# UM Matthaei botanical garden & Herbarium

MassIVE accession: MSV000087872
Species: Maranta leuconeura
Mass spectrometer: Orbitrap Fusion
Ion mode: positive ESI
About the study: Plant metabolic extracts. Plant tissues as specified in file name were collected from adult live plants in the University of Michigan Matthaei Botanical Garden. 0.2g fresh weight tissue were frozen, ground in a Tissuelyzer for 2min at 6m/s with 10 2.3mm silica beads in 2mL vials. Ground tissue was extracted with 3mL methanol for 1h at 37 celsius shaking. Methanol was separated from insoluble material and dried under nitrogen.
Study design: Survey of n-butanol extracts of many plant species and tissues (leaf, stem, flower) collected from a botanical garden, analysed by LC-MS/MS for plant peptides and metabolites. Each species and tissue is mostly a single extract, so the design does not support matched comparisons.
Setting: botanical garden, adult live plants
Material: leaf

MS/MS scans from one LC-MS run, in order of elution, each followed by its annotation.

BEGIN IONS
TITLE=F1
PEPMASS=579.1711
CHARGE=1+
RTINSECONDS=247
69.0345 4 C4H5O+
85.0292 3 C4H5O2+
87.0449 4 C4H7O2+
97.0292 4 C5H5O2+
115.0390 6 C5H7O3+
285.0754 13 C16H13O5+
297.0758 23 C17H13O5+
327.0862 100 C18H15O6+
351.0862 21 C20H15O6+
381.0986 8 C21H17O7+
393.0983 10
411.1080 12 C22H19O8+
429.1179 16 C22H21O9+
447.1286 76 C22H23O10+
END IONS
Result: Level 3: related to the [M+H]+ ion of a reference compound, O=c1c(-c2ccc(O)cc2)coc2c(C3OC(CO)C(O)C(OC4OCC(O)C(O)C4O)C3O)c(O)cc(O)c12, with +CH2 (+14.0157 Da). Formula C27H30O14, [M+H]+. Suggests one more CH2 (methylated form or homolog). The formula is firmer than the structure.

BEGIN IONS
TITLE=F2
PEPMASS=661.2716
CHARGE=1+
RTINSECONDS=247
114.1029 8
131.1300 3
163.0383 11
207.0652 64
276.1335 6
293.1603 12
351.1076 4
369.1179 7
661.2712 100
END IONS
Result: Unknown.

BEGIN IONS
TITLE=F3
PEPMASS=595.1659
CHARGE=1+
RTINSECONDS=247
69.0342 3 C4H5O+
85.0290 4 C4H5O2+
87.0444 3 C4H7O2+
97.0288 4 C5H5O2+
115.0395 4 C5H7O3+
283.0613 3
301.0701 11 C16H13O6+
313.0708 23 C17H13O6+
337.0691 6
343.0810 100 C18H15O7+
367.0807 10 C20H15O7+
397.0919 9 C21H17O8+
409.0922 3
415.1000 13
427.1013 7 C22H19O9+
433.1131 36
445.1134 11 C22H21O10+
463.1233 88 C22H23O11+
475.1263 3
END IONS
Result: Level 3: related to the [M+H]+ ion of Polygalaxanthone III, COc1cc2c(=O)c3c(O)c(C4OC(COC5OCC(O)(CO)C5O)C(O)C(O)C4O)c(O)cc3oc2cc1O, with +C2H2 (+26.0157 Da). Ion C27H31O15+, neutral C27H30O15. The scaffold is a hypothesis.

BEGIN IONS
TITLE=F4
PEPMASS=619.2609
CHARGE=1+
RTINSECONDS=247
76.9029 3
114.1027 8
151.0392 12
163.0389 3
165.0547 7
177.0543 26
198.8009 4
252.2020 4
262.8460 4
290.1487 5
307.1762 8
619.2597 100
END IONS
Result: Not annotated.

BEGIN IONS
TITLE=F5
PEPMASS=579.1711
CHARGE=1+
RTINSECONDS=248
69.0341 4 C4H5O+
87.0446 5 C4H7O2+
115.0391 5 C5H7O3+
133.0495 3
285.0754 11 C16H13O5+
297.0758 24 C17H13O5+
327.0862 100 C18H15O6+
351.0864 19 C20H15O6+
381.0965 9 C21H17O7+
393.0972 12
411.1071 15 C22H19O8+
429.1188 14 C22H21O9+
447.1286 69 C22H23O10+
END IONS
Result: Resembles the [M+H]+ spectrum of a known compound (O=c1c(-c2ccc(O)cc2)coc2c(C3OC(CO)C(O)C(OC4OCC(O)C(O)C4O)C3O)c(O)cc(O)c12, m/z 565.1552); the precursor differs by +CH2. Likely C27H30O14, observed as [M+H]+. Suggests one more CH2 (methylated form or homolog). The link is tentative.

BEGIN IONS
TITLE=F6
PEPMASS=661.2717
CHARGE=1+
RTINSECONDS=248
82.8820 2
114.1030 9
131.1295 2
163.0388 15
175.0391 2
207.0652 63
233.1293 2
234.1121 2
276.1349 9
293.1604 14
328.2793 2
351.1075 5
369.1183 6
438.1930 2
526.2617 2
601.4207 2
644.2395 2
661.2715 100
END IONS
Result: Unknown.

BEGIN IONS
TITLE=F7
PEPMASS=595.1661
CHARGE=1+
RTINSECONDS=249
115.0392 12 C5H7O3+
283.0580 8
301.0706 8 C16H13O6+
313.0707 43 C17H13O6+
337.0684 9
343.0814 100 C18H15O7+
355.0815 13 C19H15O7+
367.0815 20 C20H15O7+
379.0820 9
394.9000 6
397.0909 12 C21H17O8+
409.0929 17
415.1024 25 C21H19O9+
427.1012 21 C22H19O9+
433.1122 55 C21H21O10+
445.1145 11 C22H21O10+
463.1234 85 C22H23O11+
481.1143 9 C25H21O10+
559.1444 10 C27H27O13+ (2 H2O lost)
577.1553 6 C27H29O14+ (H2O lost)
595.1624 6 precursor
END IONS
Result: Composition C27H31O15+; not identified further. Confidence 1.00.

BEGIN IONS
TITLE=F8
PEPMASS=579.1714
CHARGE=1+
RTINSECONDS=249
69.0342 5 C4H5O+
87.0447 5 C4H7O2+
97.0290 3 C5H5O2+
115.0390 3 C5H7O3+
133.0498 3
285.0767 10 C16H13O5+
297.0756 27 C17H13O5+
327.0862 100 C18H15O6+
351.0849 20 C20H15O6+
381.0957 9 C21H17O7+
393.0972 8
411.1071 17 C22H19O8+
429.1180 16 C22H21O9+
447.1285 77 C22H23O10+
END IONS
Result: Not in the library, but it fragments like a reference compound (O=c1c(-c2ccc(O)cc2)coc2c(C3OC(CO)C(O)C(OC4OCC(O)C(O)C4O)C3O)c(O)cc(O)c12) offset by +14.0157 = +CH2. So [M+H]+ of C27H30O14. Most simply one more CH2 (methylated form or homolog), position undetermined. The formula is firmer than the structure.

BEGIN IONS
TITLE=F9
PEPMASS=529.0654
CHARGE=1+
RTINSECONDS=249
287.0547 6 C15H11O6+
299.0548 72 C16H11O6+
311.0539 11 C17H11O6+
329.0655 100 C17H13O7+
339.0847 10
353.0656 53 C19H13O7+
365.0648 11 C20H13O7+
367.0803 8 C20H15O7+
377.0651 11
383.0756 43 C20H15O8+
395.0265 3
395.0760 39
409.0220 24 C17H13O10S+
413.0868 40
431.0976 37 C21H19O10+ (H2O4S lost)
449.1083 10 C21H21O11+ (SO3 lost)
493.0425 6 C21H17O12S+ (2 H2O lost)
529.0657 10 precursor
END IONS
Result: Likely formula C21H20O14S ([M+H]+, ion C21H21O14S+). Confidence 0.99.
Ranked candidates for C21H20O14S [M+H]+: O=c1cc(-c2ccc(O)c(O)c2)oc2cc(O)c(C3OC(COS(=O)(=O)O)C(O)C(O)C3O)c(O)c12: 0.07; O=c1cc(-c2ccc(O)c(O)c2)oc2cc(O)c(C3OC(CO)C(O)C(O)C3OS(=O)(=O)O)c(O)c12 (in silico): 0.06; other: 0.87

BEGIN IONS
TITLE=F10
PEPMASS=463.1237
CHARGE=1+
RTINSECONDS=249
313.0705 100 C17H13O6+
339.0862 7 C19H15O6+
343.0811 46 C18H15O7+
353.1022 13 C20H17O6+
367.0811 51 C20H15O7+ (C2H8O4 lost)
379.0812 7 C21H15O7+ (CH8O4 lost)
381.0969 6 C21H17O7+ (CH6O4 lost)
391.0812 16 C22H15O7+ (H8O4 lost)
397.0916 18 C21H17O8+ (CH6O3 lost)
409.0916 26 C22H17O8+ (3 H2O lost)
427.1023 28 C22H19O9+ (2 H2O lost)
445.1129 6 C22H21O10+ (H2O lost)
END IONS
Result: Composition C22H23O11+; not identified further. Confidence 1.00.

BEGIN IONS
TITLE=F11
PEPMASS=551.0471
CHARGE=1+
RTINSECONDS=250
143.0314 9 C4H8NaO4+
351.0474 16 C17H12NaO7+
381.0577 4
435.0659 3
453.0797 44 C21H18NaO10+ (H2O4S lost)
471.0899 100 C21H20NaO11+ (SO3 lost)
END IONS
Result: Likely formula C21H20O14S ([M+Na]+, ion C21H20NaO14S+). Confidence 0.99.

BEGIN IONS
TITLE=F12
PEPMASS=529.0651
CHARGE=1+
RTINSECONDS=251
287.0542 6
299.0549 72 C16H11O6+
311.0547 10 C17H11O6+
325.0713 3
329.0653 100 C17H13O7+
339.0870 11 C19H15O6+
353.0656 56 C19H13O7+
365.0643 9 C20H13O7+
367.0802 6 C20H15O7+
377.0656 11
383.0758 41 C20H15O8+
395.0761 38
409.0218 28 C17H13O10S+
413.0867 41
431.0970 36 C21H19O10+ (H2O4S lost)
449.1068 12 C21H21O11+ (SO3 lost)
493.0434 6 C21H17O12S+ (2 H2O lost)
529.0662 10 precursor
END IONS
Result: Likely formula C21H20O14S ([M+H]+, ion C21H21O14S+). Confidence 0.99.
Ranked candidates for C21H20O14S [M+H]+: O=c1cc(-c2ccc(O)c(O)c2)oc2cc(O)c(C3OC(COS(=O)(=O)O)C(O)C(O)C3O)c(O)c12: 0.07; O=c1cc(-c2ccc(O)c(O)c2)oc2cc(O)c(C3OC(CO)C(O)C(O)C3OS(=O)(=O)O)c(O)c12 (in silico): 0.06; other: 0.87

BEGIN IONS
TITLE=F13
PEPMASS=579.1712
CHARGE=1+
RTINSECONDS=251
87.0448 5 C4H7O2+
97.0290 4 C5H5O2+
115.0394 5 C5H7O3+
285.0764 9 C16H13O5+
297.0759 23 C17H13O5+
327.0862 100 C18H15O6+
351.0864 22 C20H15O6+
381.0977 10 C21H17O7+
393.0989 9
411.1086 16 C22H19O8+
429.1219 14
447.1288 61 C22H23O10+
END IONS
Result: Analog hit: a known compound | O=c1c(-c2ccc(O)cc2)coc2c(C3OC(CO)C(O)C(OC4OCC(O)C(O)C4O)C3O)c(O)cc(O)c12 | [M+H]+ | delta +14.0157 | +CH2. Ion C27H31O14+, neutral C27H30O14. Most simply one more CH2 (methylated form or homolog), position undetermined. The link is tentative.

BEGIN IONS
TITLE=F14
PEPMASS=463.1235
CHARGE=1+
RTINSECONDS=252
313.0704 100 C17H13O6+
339.0864 6 C19H15O6+
343.0811 45 C18H15O7+
353.1017 12 C20H17O6+
367.0811 46 C20H15O7+ (C2H8O4 lost)
379.0815 8 C21H15O7+ (CH8O4 lost)
381.0969 5 C21H17O7+ (CH6O4 lost)
391.0808 15 C22H15O7+ (H8O4 lost)
397.0916 18 C21H17O8+ (CH6O3 lost)
409.0914 23 C22H17O8+ (3 H2O lost)
427.1022 26 C22H19O9+ (2 H2O lost)
445.1131 7 C22H21O10+ (H2O lost)
END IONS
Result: Composition C22H23O11+; not identified further. Likely class: Flavonoids. Confidence 1.00.

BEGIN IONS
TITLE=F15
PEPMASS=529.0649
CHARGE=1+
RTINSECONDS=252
287.0547 5 C15H11O6+
299.0550 71 C16H11O6+
311.0550 9 C17H11O6+
329.0656 100 C17H13O7+
339.0868 10 C19H15O6+
353.0654 56 C19H13O7+
365.0658 11 C20H13O7+
367.0809 6 C20H15O7+
377.0647 10
383.0764 42 C20H15O8+
383.1230 3
395.0765 38
409.0224 30 C17H13O10S+
413.0867 40
431.0973 38 C21H19O10+ (H2O4S lost)
449.1076 16 C21H21O11+ (SO3 lost)
493.0439 7 C21H17O12S+ (2 H2O lost)
529.0648 9 precursor
END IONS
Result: Likely formula C21H20O14S ([M+H]+, ion C21H21O14S+). Confidence 1.00.
Ranked candidates for C21H20O14S [M+H]+: O=c1cc(-c2ccc(O)c(O)c2)oc2cc(O)c(C3OC(COS(=O)(=O)O)C(O)C(O)C3O)c(O)c12: 0.07; O=c1cc(-c2ccc(O)c(O)c2)oc2cc(O)c(C3OC(CO)C(O)C(O)C3OS(=O)(=O)O)c(O)c12 (in silico): 0.06; other: 0.87

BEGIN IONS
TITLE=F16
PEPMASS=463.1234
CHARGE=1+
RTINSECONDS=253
313.0705 100 C17H13O6+
339.0864 6 C19H15O6+
343.0813 45 C18H15O7+
353.1020 11 C20H17O6+
367.0811 50 C20H15O7+ (C2H8O4 lost)
379.0823 7 C21H15O7+ (CH8O4 lost)
381.0953 6 C21H17O7+ (CH6O4 lost)
391.0813 14 C22H15O7+ (H8O4 lost)
397.0916 21 C21H17O8+ (CH6O3 lost)
409.0911 25 C22H17O8+ (3 H2O lost)
427.1021 28 C22H19O9+ (2 H2O lost)
445.1120 8 C22H21O10+ (H2O lost)
END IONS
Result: Composition C22H23O11+; not identified further. Confidence 1.00.

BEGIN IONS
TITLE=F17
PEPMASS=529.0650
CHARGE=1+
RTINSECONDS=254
287.0561 4 C15H11O6+
299.0549 43 C16H11O6+
311.0555 8 C17H11O6+
327.0501 3
329.0653 85 C17H13O7+
339.0865 5 C19H15O6+
353.0658 34 C19H13O7+
359.0755 4 C18H15O8+
365.0666 4
367.0807 5 C20H15O7+
377.0661 5
383.0757 34 C20H15O8+
395.0764 29
409.0228 17 C17H13O10S+
413.0865 51
431.0970 59 C21H19O10+ (H2O4S lost)
449.1076 100 C21H21O11+ (SO3 lost)
529.0654 19 precursor
END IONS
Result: Likely formula C21H20O14S ([M+H]+, ion C21H21O14S+). Confidence 1.00.
Ranked candidates for C21H20O14S [M+H]+: O=c1cc(-c2ccc(O)c(O)c2)oc2cc(O)c(C3OC(COS(=O)(=O)O)C(O)C(O)C3O)c(O)c12: 0.07; O=c1cc(-c2ccc(O)c(O)c2)oc2cc(O)c(C3OC(CO)C(O)C(O)C3OS(=O)(=O)O)c(O)c12 (in silico): 0.06; other: 0.87

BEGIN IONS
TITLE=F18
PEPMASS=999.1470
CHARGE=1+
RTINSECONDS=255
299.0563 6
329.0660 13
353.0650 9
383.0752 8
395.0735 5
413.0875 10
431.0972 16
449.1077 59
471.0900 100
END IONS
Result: Unknown.
